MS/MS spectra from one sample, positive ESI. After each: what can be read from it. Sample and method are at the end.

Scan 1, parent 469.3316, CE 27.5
81.0706 408 C6H9+
93.0704 407 C7H9+
95.0861 599 C7H11+
105.0703 749 C8H9+
107.0860 563 C8H11+
119.0858 903 C9H11+
121.1015 477 C9H13+
131.0856 341 C10H11+
133.1013 759 C10H13+
145.1013 564 C11H13+
147.1170 599 C11H15+
159.1169 465 C12H15+
173.1327 420 C13H17+
175.1483 849 C13H19+
231.1744 371 C16H23O+
423.3260 999 C29H43O2+ (loss of CH2O2)
451.3210 471 C30H43O3+ (loss of H2O)
469.3325 659 precursor
Interpretation: C30H45O4+; most likely C30H44O4 as [M+H]+. No structure assigned.

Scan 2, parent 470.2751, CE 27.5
55.0552 27
67.0551 42 C5H7+
69.0342 31
69.0708 29
79.0551 38
81.0706 48 C6H9+
83.0497 29
93.0705 35
94.0658 33
97.0653 36
105.0703 27
110.0606 32
260.1003 31
416.2426 31
424.2714 58 C23H38NO6+ (loss of CH2O2)
434.2543 73 C24H36NO6+ (loss of 2 H2O)
452.2649 999 C24H38NO7+ (loss of H2O)
470.2759 159 precursor
Interpretation: The ion is C24H40NO8+.

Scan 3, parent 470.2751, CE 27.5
55.0551 80 C4H7+
67.0551 107 C5H7+
69.0343 100 C4H5O+
71.0499 64 C4H7O+
79.0550 89 C6H7+
80.0503 92 C5H6N+
81.0706 119 C6H9+
82.0658 66 C5H8N+
91.0547 56 C7H7+
93.0705 78 C7H9+
94.0657 97 C6H8N+
95.0862 70 C7H11+
384.2381 211 C20H34NO6+ (loss of C4H6O2)
406.2588 135 C23H36NO5+ (loss of CH2O2 + H2O)
424.2691 111
442.2803 419 C23H40NO7+ (loss of CO)
452.2646 743 C24H38NO7+ (loss of H2O)
470.2751 999 precursor
Interpretation: The ion is C24H40NO8+.

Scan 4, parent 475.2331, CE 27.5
69.0343 173 C4H5O+
69.0708 116 C5H9+
81.0706 97 C6H9+
83.0134 94 C4H3O2+
85.0291 376 C4H5O2+
97.0288 141 C5H5O2+
107.0496 134 C7H7O+
109.0652 237 C7H9O+
121.0651 234 C8H9O+
127.0393 101 C6H7O3+
133.0650 334 C9H9O+
137.0598 674 C8H9O2+
147.0440 157 C9H7O2+
161.0598 107 C10H9O2+
257.1173 999 C16H17O3+
281.1169 96
313.1799 582 C20H25O3+ (loss of C6H10O5)
329.2785 120
Interpretation: C26H35O8+; most likely C26H34O8 as [M+H]+. No structure assigned.

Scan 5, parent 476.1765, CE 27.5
85.0291 217 C4H5O2+
95.0133 193 C5H3O2+
119.0495 279 C8H7O+
123.0444 234 C7H7O2+
133.0649 311 C9H9O+
145.0649 359 C10H9O+
147.0442 999 C9H7O2+
161.0599 455 C10H9O2+
165.0547 208 C9H9O3+
173.0600 542 C11H9O2+
193.0859 210 C11H13O3+
197.0596 224 C13H9O2+
215.0704 347 C13H11O3+
219.0653 470 C12H11O4+
233.0814 217 C13H13O4+
243.0655 395 C14H11O4+
261.0759 610 C14H13O5+
279.0864 490 C14H15O6+ (loss of C6H15NO6)
Interpretation: The ion is C20H30NO12+.

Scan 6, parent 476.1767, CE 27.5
57.0345 146 C3H5O+
69.0343 470 C4H5O+
70.0660 79
85.0291 303 C4H5O2+
86.0972 107
87.0447 340 C4H7O2+
91.0549 65 C7H7+
97.0290 386 C5H5O2+
98.0970 59
115.0394 448 C5H7O3+
119.0496 152 C8H7O+
133.0497 481 C5H9O4+
138.0551 93
147.0442 999 C9H7O2+
150.0762 149 C5H12NO4+
165.0548 548 C9H9O3+
189.0548 70 C11H9O3+
207.0653 98 C11H11O4+
Interpretation: C20H30NO12+; most likely C20H26O12 as [M+NH4]+. No structure assigned.
Chance of each structure for C20H26O12 [M+NH4]+: p-Coumaric acid 4-[apiosyl-(1->2)-glucoside], O=C(O)C=Cc1ccc(OC2OC(CO)C(O)C(O)C2OC2OCC(O)(CO)C2O)cc1: 12%; O=C(O)C=Cc1ccc(OC2OC(COC3OCC(O)(CO)C3O)C(O)C(O)C2O)cc1 (in silico): 6%; O=C(C=Cc1ccc(O)cc1)OC1OC(COC2OCC(O)(CO)C2O)C(O)C(O)C1O (in silico): 3%; O=C(O)C=Cc1ccccc1OC1OC(COC2OCC(O)(CO)C2O)C(O)C(O)C1O (in silico): 3%; other: 76%

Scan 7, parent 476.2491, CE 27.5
69.0707 51 C5H9+
85.0291 51 C4H5O2+
87.0083 26
91.0548 33
95.0862 46 C7H11+
105.0188 24
105.0704 55 C8H9+
109.1018 29
119.0859 240 C9H11+
127.0394 35
133.1014 242 C10H13+
147.0443 70 C9H7O2+
147.1168 32
148.0476 30
175.1483 999 C13H19+
193.1590 54 C13H21O+
329.2800 38
330.2831 86
Interpretation: C22H38NO10+; most likely C22H34O10 as [M+NH4]+. No structure assigned.

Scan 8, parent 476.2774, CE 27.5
55.0551 92 C4H7+
62.0609 355 C2H8NO+
67.0550 274 C5H7+
69.0707 88 C5H9+
79.0548 168 C6H7+
81.0706 256 C6H9+
91.0550 90 C7H7+
93.0705 194 C7H9+
95.0860 171 C7H11+
98.9847 103 H4O4P+
105.0704 60 C8H9+
107.0857 108 C8H11+
109.1015 88 C8H13+
121.1016 107 C9H13+
261.2213 75 C18H29O+
304.2639 175 C20H34NO+ (loss of C3H9O6P)
335.2580 999
458.2648 76
Interpretation: Lipid: LPE 18:3 (C23H42NO7P, [M+H]+).

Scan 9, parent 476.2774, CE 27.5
55.0552 72 C4H7+
57.0344 54 C3H5O+
67.0551 258 C5H7+
69.0707 66 C5H9+
79.0550 141 C6H7+
81.0706 220 C6H9+
91.0548 58 C7H7+
93.0705 143 C7H9+
95.0861 169 C7H11+
105.0702 36
107.0860 59 C8H11+
109.1015 62 C8H13+
119.0860 23
121.1015 49 C9H13+
131.0856 24
135.1167 26
304.2636 180 C20H34NO+ (loss of C3H9O6P)
335.2581 999 C21H35O3+ (loss of C2H8NO4P)
Interpretation: Level 3: LPE 18:3 | C23H42NO7P | [M+H]+.

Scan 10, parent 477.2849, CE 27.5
67.0551 345 C5H7+
79.0549 304 C6H7+
81.0342 327 C5H5O+
81.0706 414 C6H9+
91.0548 397 C7H7+
93.0704 287 C7H9+
105.0703 394 C8H9+
117.0701 246 C9H9+
119.0859 268 C9H11+
129.0701 255 C10H9+
131.0857 322 C10H11+
143.0856 256 C11H11+
147.1169 242 C11H15+
157.1013 235 C12H13+
367.2265 288
441.2639 535 C27H37O5+ (loss of 2 H2O)
459.2744 501 C27H39O6+ (loss of H2O)
477.2854 999 precursor
Interpretation: The ion is C27H41O7+.

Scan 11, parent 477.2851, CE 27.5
55.0551 615 C4H7+
67.0551 491 C5H7+
79.0550 574 C6H7+
81.0706 445 C6H9+
83.0863 326 C6H11+
91.0549 377 C7H7+
93.0705 366 C7H9+
97.1017 499 C7H13+
105.0704 298 C8H9+
107.0496 286 C7H7O+
107.0860 332 C8H11+
121.0652 258 C8H9O+
125.0965 399 C8H13O+
367.2271 523 C24H31O3+ (loss of C3H10O4)
385.2374 999 C24H33O4+ (loss of C3H8O3)
403.2489 262 C24H35O5+ (loss of C3H6O2)
459.2745 791 C27H39O6+ (loss of H2O)
477.2862 621 precursor
Interpretation: The ion is C27H41O7+.

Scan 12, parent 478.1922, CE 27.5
69.0344 130 C4H5O+
70.0660 65
81.0342 142 C5H5O+
85.0291 371 C4H5O2+
87.0083 119 C3H3O3+
97.0289 103 C5H5O2+
105.0188 85 C3H5O4+
107.0496 235 C7H7O+
109.0290 122 C6H5O2+
127.0393 225 C6H7O3+
135.0807 65 C9H11O+
145.0496 103 C6H9O4+
159.0289 78 C6H7O5+
163.0756 275 C10H11O2+
167.0705 587 C9H11O3+
195.1019 230 C11H15O3+
213.1123 999 C11H17O4+
321.1337 77 C17H21O6+ (loss of C3H11NO6)
Interpretation: The ion is C20H32NO12+.

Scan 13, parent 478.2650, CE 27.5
55.0552 135 C4H7+
67.0551 297 C5H7+
79.0550 512 C6H7+
81.0706 277 C6H9+
91.0549 353 C7H7+
93.0705 498 C7H9+
95.0862 145 C7H11+
105.0704 225 C8H9+
107.0861 135 C8H11+
119.0859 159 C9H11+
127.0393 286 C6H7O3+
147.0443 360 C9H7O2+
147.1170 304 C11H15+
171.1170 238 C13H15+
207.1382 423 C13H19O2+
281.1749 999 C16H25O4+ (loss of C6H15NO6)
332.2066 265
351.1803 203 C19H27O6+ (loss of C3H13NO4)
Interpretation: C22H40NO10+; most likely C22H36O10 as [M+NH4]+. No structure assigned.

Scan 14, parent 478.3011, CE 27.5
60.0452 77 C2H6NO+
67.0551 41 C5H7+
69.0344 80 C4H5O+
70.0659 43 C4H8N+
80.0502 150 C5H6N+
81.0706 43 C6H9+
85.0291 134 C4H5O2+
86.0971 43 C5H12N+
95.0858 38 C7H11+
97.0290 58 C5H5O2+
195.1012 81 C11H15O3+
262.2169 65 C17H28NO+
280.2273 54 C17H30NO2+ (loss of C6H14O7)
298.2377 310 C17H32NO3+ (loss of C6H12O6)
316.2483 657 C17H34NO4+ (loss of C6H10O5)
346.2591 44 C18H36NO5+ (loss of C5H8O4)
434.2098 65
478.3018 999 precursor
Interpretation: C23H44NO9+; most likely C23H43NO9 as [M+H]+. No structure assigned.
Chance of each structure: CCCCCCCCCCCCCC(=O)NC(COC1OC(CO)C(O)C(O)C1O)C(=O)O as [M+H]+: 38%; CCCCCC1C(O)CC(=O)C1CCCCCCC(=O)OC1OC(CO)C(O)C(O)C1O as [M+NH4]+: 9%; other: 53%

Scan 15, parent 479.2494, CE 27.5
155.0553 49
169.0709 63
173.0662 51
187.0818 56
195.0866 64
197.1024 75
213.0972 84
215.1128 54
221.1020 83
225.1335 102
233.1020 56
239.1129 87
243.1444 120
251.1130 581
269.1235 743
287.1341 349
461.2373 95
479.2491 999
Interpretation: Unassigned.

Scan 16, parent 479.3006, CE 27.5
57.0344 480 C3H5O+
67.0551 967 C5H7+
69.0343 639 C4H5O+
79.0549 673 C6H7+
81.0342 601 C5H5O+
81.0706 923 C6H9+
91.0549 684 C7H7+
93.0705 793 C7H9+
95.0862 678 C7H11+
105.0703 617 C8H9+
107.0861 445 C8H11+
117.0701 380 C9H9+
127.0393 370 C6H7O3+
131.0857 456 C10H11+
133.1014 381 C10H13+
443.2795 359 C27H39O5+ (loss of 2 H2O)
461.2902 691 C27H41O6+ (loss of H2O)
479.3004 999 precursor
Interpretation: The ion is C27H43O7+.

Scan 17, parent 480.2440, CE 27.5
55.0551 32
67.0550 42 C5H7+
79.0549 72 C6H7+
81.0706 63 C6H9+
83.0863 30
93.0704 115 C7H9+
95.0861 138 C7H11+
105.0704 26
107.0496 38
107.0860 96 C8H11+
119.0857 39
121.1014 49 C9H13+
135.1169 218 C10H15+
145.1012 129 C11H13+
163.1118 348 C11H15O+
181.1223 66 C11H17O2+
227.1277 455 C12H19O4+
283.1539 999 C15H23O5+ (loss of C6H15NO6)
Interpretation: C21H38NO11+; most likely C21H34O11 as [M+NH4]+. No structure assigned.

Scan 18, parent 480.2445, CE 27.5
55.0551 30
67.0550 47 C5H7+
79.0550 75 C6H7+
81.0706 64 C6H9+
93.0705 119 C7H9+
95.0861 143 C7H11+
107.0496 33
107.0860 102 C8H11+
117.0702 34
119.0860 37
121.1014 57 C9H13+
135.1170 218 C10H15+
145.1013 137 C11H13+
163.1119 352 C11H15O+
181.1223 63 C11H17O2+
227.1279 479 C12H19O4+
283.1541 999 C15H23O5+ (loss of C6H15NO6)
301.1644 37
Interpretation: C21H38NO11+; most likely C21H34O11 as [M+NH4]+. No structure assigned.

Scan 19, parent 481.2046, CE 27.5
71.0805 19
91.0546 19
93.0707 20
95.0860 23
105.0706 17
107.0861 21
119.0859 59 C9H11+
133.1014 77 C10H13+
137.0596 24
147.0442 19
175.1487 55 C13H19+
245.0634 38 C8H14NaO7+
271.0418 20
289.0530 621 C9H14NaO9+ (loss of C13H20O)
419.2020 19
437.2155 83 C21H34NaO8+ (loss of CO2)
463.1946 168 C22H32NaO9+ (loss of H2O)
481.2048 999 precursor
Interpretation: C22H34NaO10+; most likely C22H34O10 as [M+Na]+. No structure assigned.

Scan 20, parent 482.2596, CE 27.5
57.0708 121 C4H9+
69.0342 184 C4H5O+
69.0707 403 C5H9+
73.0656 79 C4H9O+
81.0341 138 C5H5O+
85.0291 449 C4H5O2+
87.0083 217 C3H3O3+
89.0603 247 C4H9O2+
97.0290 302 C5H5O2+
105.0186 315 C3H5O4+
109.0289 132 C6H5O2+
111.1172 781 C8H15+
127.0392 394 C6H7O3+
129.1276 999 C8H17O+
145.0497 166 C6H9O4+
199.1694 185 C12H23O2+
217.1803 198 C12H25O3+
231.0503 152 C9H11O7+
Interpretation: C21H40NO11+; most likely C21H36O11 as [M+NH4]+. No structure assigned.

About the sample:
Species named by the depositors: Broussonetia papyrifera
Mass spectrometer: Q Exactive
Dataset: Reference metabolome of Broussonetia papyrifera, several tissues, redundant spectra removed
